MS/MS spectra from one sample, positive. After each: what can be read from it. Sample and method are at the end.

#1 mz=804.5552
184.072 100 C5H15NO4P+
804.549 37 C46H79NO8P+ precursor
621.483 13
745.474 12 C43H70O8P+ (loss of C3H9N)
622.489 8
146.982 7
603.368 3
Annotation: [M+H]+ of PC 38:7, C46H78NO8P. Observed at 5.3 min.

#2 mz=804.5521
184.073 100 C5H15NO4P+
804.547 46 C46H79NO8P+ precursor
621.484 11
745.482 8 C43H70O8P+ (loss of C3H9N)
146.982 6
746.488 5
185.072 5
622.487 4
Annotation: [M+H]+ of PC 38:7, C46H78NO8P. Observed at 5.3 min.

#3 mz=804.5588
184.073 100 C5H15NO4P+
804.554 81 C46H79NO8P+ precursor
621.481 29
745.482 19 C43H70O8P+ (loss of C3H9N)
622.491 15
746.486 12
146.981 10
185.078 6
623.494 5
747.483 5
599.520 3
Annotation: [M+H]+ of PC 38:7, C46H78NO8P. Observed at 5.4 min.

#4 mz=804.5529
804.554 100 C44H80NNaO8P+ precursor
184.073 26
745.479 26 C41H71NaO8P+ (loss of C3H9N)
621.485 22
746.481 12
622.488 11
146.981 8 C2H5NaO4P+
599.503 5
623.491 3
600.500 3
86.096 3 C5H12N+
747.488 2 C41H73NaO8P+ (loss of C3H7N)
313.270 1
185.075 1
489.240 1
124.998 1
441.237 1
624.495 1
Annotation: Ion formula C44H80NNaO8P+; adduct and structure open. Likely class: Glycerophospholipids. Observed at 5.4 min.

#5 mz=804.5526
804.553 100 C44H80NNaO8P+ precursor
184.073 30
745.479 22 C41H71NaO8P+ (loss of C3H9N)
621.486 21
622.490 9
746.484 8
146.981 7 C2H5NaO4P+
599.497 4
747.485 3
86.097 3 C5H12N+
623.493 2
185.075 2
489.238 1
802.533 1
441.246 1
478.326 1
600.499 1
313.273 1
Annotation: Ion formula C44H80NNaO8P+; adduct and structure open. Likely class: Glycerophospholipids. Observed at 5.5 min.

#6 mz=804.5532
184.072 100
804.554 66 C44H80NNaO8P+ precursor
621.481 33
745.473 18 C41H71NaO8P+ (loss of C3H9N)
746.485 12
622.491 7
146.981 4 C2H5NaO4P+
185.077 3
599.497 3
Annotation: Ion formula C44H80NNaO8P+; adduct and structure open. Likely class: Glycerophospholipids. Observed at 5.5 min.

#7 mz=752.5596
361.273 100 C23H37O3+
752.554 32 C43H79NO7P+ precursor
362.280 31
611.535 27
184.070 24
392.296 18
612.552 9
637.451 9
203.177 8
393.293 7
363.281 6
585.409 6
711.403 6
719.394 6
709.444 5
591.146 5
750.546 5
105.069 5 C8H9+
Annotation: Ion formula C43H79NO7P+; adduct and structure open. Likely class: Glycerophospholipids. Observed at 5.6 min.

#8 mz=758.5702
184.073 100 C5H15NO4P+
758.570 47 C42H81NO8P+ precursor
185.073 5
685.160 3
639.453 3
Annotation: phosphatidylcholine; PC 34:2; C42H80NO8P; [M+H]+. Observed at 5.8 min.

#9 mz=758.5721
184.072 100 C5H15NO4P+
758.568 48 C42H81NO8P+ precursor
185.076 6
124.998 3
Annotation: [M+H]+ of PC 34:2, C42H80NO8P (rule-based lipid annotation). Observed at 5.8 min.

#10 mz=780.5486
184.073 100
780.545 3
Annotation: Ion formula C42H80NNaO8P+; adduct and structure open. Likely class: Glycerophospholipids. This ion alone may not settle the call. Observed at 5.8 min.

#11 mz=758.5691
184.073 100 C5H15NO4P+
758.573 48 C42H81NO8P+ precursor
185.076 9
Annotation: Fragments are those of a phosphatidylcholine. Mass fits PC 34:2, C42H80NO8P, as [M+H]+. Observed at 5.9 min.

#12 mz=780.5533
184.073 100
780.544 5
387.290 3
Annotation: Ion formula C42H80NNaO8P+; adduct and structure open. Likely class: Glycerophospholipids. This ion alone may not settle the call. Observed at 5.9 min.

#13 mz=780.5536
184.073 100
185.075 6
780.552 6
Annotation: Ion formula C42H80NNaO8P+; adduct and structure open. Likely class: Glycerophospholipids. This ion alone may not settle the call. Observed at 5.9 min.

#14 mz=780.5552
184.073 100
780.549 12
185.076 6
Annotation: Ion formula C42H80NNaO8P+; adduct and structure open. Likely class: Glycerophospholipids. This ion alone may not settle the call. Observed at 5.9 min.

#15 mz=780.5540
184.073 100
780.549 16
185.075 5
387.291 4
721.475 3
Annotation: Ion formula C42H80NNaO8P+; adduct and structure open. Likely class: Glycerophospholipids. This ion alone may not settle the call. Observed at 5.9 min.

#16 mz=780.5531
184.073 100
780.552 24 C42H80NNaO8P+ precursor
185.075 5
721.482 4 C39H71NaO8P+ (loss of C3H9N)
597.483 4
124.999 3
722.481 3
Annotation: Ion formula C42H80NNaO8P+; adduct and structure open. Likely class: Glycerophospholipids. This ion alone may not settle the call. Observed at 5.9 min.

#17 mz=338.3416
338.342 100 C22H44NO+ precursor
321.316 19 C22H41O+ (loss of NH3)
303.304 10 C22H39+ (loss of H2O + NH3)
135.116 6 C10H15+
322.314 6 C21H40NO+ (loss of CH4)
97.100 5 C7H13+
170.155 5 C10H20NO+ (loss of C12H24)
128.107 4 C7H14NO+
83.086 4 C6H11+
198.186 3 C12H24NO+ (loss of C10H20)
114.094 3
156.139 3 C9H18NO+ (loss of C13H26)
254.250 3 C16H32NO+ (loss of C6H12)
109.101 3 C8H13+
123.117 3 C9H15+
125.133 3 C9H17+
81.069 3 C6H9+
142.122 3 C8H16NO+ (loss of C14H28)
Annotation: [M+H]+ of FA 22:1 amide, C22H43NO. Observed at 5.9 min.

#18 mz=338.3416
338.342 100 C22H44NO+ precursor
321.316 24 C22H41O+ (loss of NH3)
303.307 10 C22H39+ (loss of H2O + NH3)
111.117 7 C8H15+
97.102 6 C7H13+
83.086 6 C6H11+
128.105 6 C7H14NO+
322.318 5
95.086 5 C7H11+
109.101 5 C8H13+
135.117 4 C10H15+
142.123 4 C8H16NO+ (loss of C14H28)
121.102 4 C9H13+
149.134 3 C11H17+ (loss of C11H27NO)
125.096 3 C8H13O+
184.170 3 C11H22NO+ (loss of C11H22)
114.091 3 C6H12NO+
137.134 3
Annotation: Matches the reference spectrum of FA 22:1 amide: C22H43NO, ion [M+H]+. The chain is known only by its carbons and double bonds. (fatty acid amide). Observed at 5.9 min.

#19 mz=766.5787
184.072 100 C5H15NO4P+
629.544 13
164.007 11
758.552 10
723.491 8
411.163 7
452.838 7
269.214 7
246.065 6
239.109 6 C16H15O2+
539.341 6
627.482 5 C36H68O6P+ (loss of C8H13NO)
665.440 5
709.169 5
286.891 5
461.273 5
764.534 5
185.029 5
Annotation: ether phosphatidylcholine; PC O-36:5; C44H80NO7P; [M+H]+. Observed at 5.9 min.

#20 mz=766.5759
184.072 100 C5H15NO4P+
766.580 30 C44H81NO7P+ precursor
627.537 15 C41H71O4+ (loss of C3H10NO3P)
629.549 10
164.004 6
104.109 6
628.553 5
625.525 5
444.838 5
175.034 5
217.085 5
361.278 5
410.729 5
592.164 5
702.743 4
399.871 4
619.440 4
184.894 4
Annotation: ether phosphatidylcholine; PC O-36:5; C44H80NO7P; [M+H]+. Observed at 6.0 min.

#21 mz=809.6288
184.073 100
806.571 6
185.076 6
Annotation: No annotation. Observed at 6.0 min.

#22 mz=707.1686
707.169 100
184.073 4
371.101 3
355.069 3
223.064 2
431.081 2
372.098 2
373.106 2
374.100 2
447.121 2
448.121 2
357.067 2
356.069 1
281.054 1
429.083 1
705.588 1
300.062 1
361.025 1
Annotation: Unknown. Observed at 6.1 min.

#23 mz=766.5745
184.073 100 C5H15NO4P+
766.573 33 C44H81NO7P+ precursor
185.075 8
629.551 7 C41H73O4+ (loss of C3H8NO3P)
630.561 5
186.076 4
758.579 4
627.533 3
210.984 3
599.825 3
650.349 3
Annotation: Lipid: PC O-36:5 (C44H80NO7P, [M+H]+). Sum composition; the individual chains are not resolved. Observed at 6.1 min.

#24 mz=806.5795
184.073 100 C5H15NO4P+
621.482 7
804.565 7
185.075 4
747.491 3
748.479 3
623.500 3
746.475 3
Annotation: C46H81NO8P+; most likely C46H80NO8P as [M+H]+. No structure assigned. Likely class: Glycerophospholipids. Observed at 6.1 min.

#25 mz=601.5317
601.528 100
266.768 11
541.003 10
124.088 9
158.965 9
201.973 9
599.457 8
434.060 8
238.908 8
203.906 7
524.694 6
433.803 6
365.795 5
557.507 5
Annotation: No confident match or formula. Observed at 6.5 min.

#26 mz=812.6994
184.073 100
264.270 34 C18H34N+
808.581 20
633.637 19 C46H81+ (loss of C2H13NO8)
794.683 18 C48H92NO7+ (loss of H2O)
809.603 18
795.692 16
185.074 12
252.268 12 C17H34N+
632.634 10 C42H82NO2+ (loss of C6H12O6)
810.589 9
265.271 7
306.826 6
339.151 6
614.627 6 C42H80NO+ (loss of C6H14O7)
661.385 6
432.237 5
588.999 5
Annotation: hexosylceramide; HexCer 18:1;O2/24:0; C48H93NO8; [M+H]+. Observed at 6.5 min.

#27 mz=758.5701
184.073 100 C5H15NO4P+
758.564 31 C42H81NO8P+ precursor
185.069 5
124.999 4 C2H6O4P+
Annotation: Lipid: PC 34:2 (C42H80NO8P, [M+H]+). Observed at 7.3 min.

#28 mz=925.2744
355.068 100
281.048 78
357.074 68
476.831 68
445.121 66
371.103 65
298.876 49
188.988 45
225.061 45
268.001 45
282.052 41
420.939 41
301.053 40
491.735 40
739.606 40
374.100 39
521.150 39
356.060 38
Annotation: Unknown. Observed at 7.3 min.

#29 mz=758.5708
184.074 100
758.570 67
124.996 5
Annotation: Lipid: PC 34:2 (C42H80NO8P, [M+H]+). Observed at 7.3 min.

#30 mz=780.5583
184.074 100
780.552 90
146.983 45
597.484 31
598.491 17
721.478 14 C39H71NaO8P+ (loss of C3H9N)
184.050 12
216.922 10
147.983 8
417.219 8
478.327 8
723.476 8
301.059 7
86.097 7 C5H12N+
163.014 7
509.965 7
352.903 6
499.763 6
Annotation: Ion formula C42H80NNaO8P+; adduct and structure open. Likely class: Glycerophospholipids. This ion alone may not settle the call. Observed at 7.3 min.

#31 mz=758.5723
184.073 100 C5H15NO4P+
758.570 53 C42H81NO8P+ precursor
125.000 8 C2H6O4P+
185.073 3
Annotation: [M+H]+ of PC 34:2, C42H80NO8P (rule-based lipid annotation). Observed at 7.4 min.

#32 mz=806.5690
806.567 100 C44H82NNaO8P+ precursor
184.073 75
623.499 20
146.981 20 C2H5NaO4P+
804.555 11
264.055 10
748.516 10
136.057 8
621.482 8
622.475 8
655.674 8
350.827 8
472.137 8
532.259 8
663.574 8
206.890 8
208.901 7
748.806 7
Annotation: Ion formula C44H82NNaO8P+; adduct and structure open. Likely class: Glycerophospholipids. This ion alone may not settle the call. Observed at 7.4 min.

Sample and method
Species: Homo sapiens
Acquired on: maXis
Study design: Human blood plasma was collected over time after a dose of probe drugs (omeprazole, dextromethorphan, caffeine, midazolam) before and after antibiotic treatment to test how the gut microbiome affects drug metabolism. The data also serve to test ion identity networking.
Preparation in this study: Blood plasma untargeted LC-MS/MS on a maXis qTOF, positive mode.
Material: blood plasma
Time: 030 min after dosing
Method: LC-MS/MS positive mode maXis
Treatment: probe drugs (omeprazole, dextromethorphan, caffeine, midazolam)
Clinical group: after antibiotics
Data set: INN - Drug Metabolism Blood
Repository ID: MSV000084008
